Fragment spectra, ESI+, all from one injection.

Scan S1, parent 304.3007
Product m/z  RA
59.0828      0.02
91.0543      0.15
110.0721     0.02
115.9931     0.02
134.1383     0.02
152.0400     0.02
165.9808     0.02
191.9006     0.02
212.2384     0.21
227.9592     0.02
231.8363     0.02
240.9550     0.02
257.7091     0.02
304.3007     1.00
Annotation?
Ion formula C21H38N+; adduct and structure open. Likely class: Benzene and substituted derivatives. RT = 10.5 min.
Annotated peaks: 91.0543 = C7H7+; 212.2384 = C14H30N+ loss of C7H8; 304.3007 = C21H38N+ precursor

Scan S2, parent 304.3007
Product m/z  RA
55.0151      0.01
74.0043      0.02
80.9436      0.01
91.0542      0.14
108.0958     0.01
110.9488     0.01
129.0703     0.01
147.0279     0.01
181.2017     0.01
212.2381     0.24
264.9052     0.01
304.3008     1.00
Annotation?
Benzododecinium, CCCCCCCCCCCC[N+](C)(C)Cc1ccccc1 or a close isomer (C21H38N, [M]+). Likely class: Benzene and substituted derivatives. RT = 10.6 min.
Annotated peaks: 91.0542 = C7H7+; 212.2381 = C14H30N+ loss of C7H8; 304.3008 = C21H38N+ precursor
Structure candidates for C21H38N [M]+, most likely first: Benzododecinium, CCCCCCCCCCCC[N+](C)(C)Cc1ccccc1 (0.94); not listed (0.06)

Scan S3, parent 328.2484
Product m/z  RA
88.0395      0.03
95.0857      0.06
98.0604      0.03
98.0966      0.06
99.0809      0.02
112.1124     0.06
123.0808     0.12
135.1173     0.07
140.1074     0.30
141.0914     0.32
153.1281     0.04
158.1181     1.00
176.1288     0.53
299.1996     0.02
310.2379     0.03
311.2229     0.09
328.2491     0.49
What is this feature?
C18H33NO4, [M+H]+: CC(C)CC1NC(=O)CCCCCCCC(C)OC(=O)CC1O or an isomer (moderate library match). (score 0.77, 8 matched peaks). RT = 8.0 min.
Annotated peaks: 112.1124 = C7H14N+; 123.0808 = C8H11O+; 135.1173 = C10H15+; 140.1074 = C8H14NO+; 158.1181 = C8H16NO2+; 176.1288 = C8H18NO3+; 310.2379 = C18H32NO3+ loss of H2O; 328.2491 = C18H34NO4+ precursor

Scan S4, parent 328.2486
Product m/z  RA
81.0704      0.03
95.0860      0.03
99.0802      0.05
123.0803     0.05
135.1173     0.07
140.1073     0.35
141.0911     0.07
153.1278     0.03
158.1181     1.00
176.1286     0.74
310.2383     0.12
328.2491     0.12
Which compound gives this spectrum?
C18H33NO4, [M+H]+: C1(C)CCCCCCCC(=O)NC(CC(C)C)C(O)CC(=O)O1 or an isomer (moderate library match). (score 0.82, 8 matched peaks). RT = 8.9 min.
Annotated peaks: 123.0803 = C8H11O+; 135.1173 = C10H15+; 140.1073 = C8H14NO+; 158.1181 = C8H16NO2+; 176.1286 = C8H18NO3+; 310.2383 = C18H32NO3+ loss of H2O; 328.2491 = C18H34NO4+ precursor

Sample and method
Listed for the study as a whole: Synechococcus, environmental samples
Instrument: LTQ Orbitrap Elite
Preparation in this study: Solid-phase extraction (PPL) of dissolved organic matter; LC-MS/MS on LTQ Orbitrap Elite in positive mode.
Method: LTQ Orbitrap Elite, positive mode, MS2
Project: DOM Interlab-LC-MS 2021 Lab 04
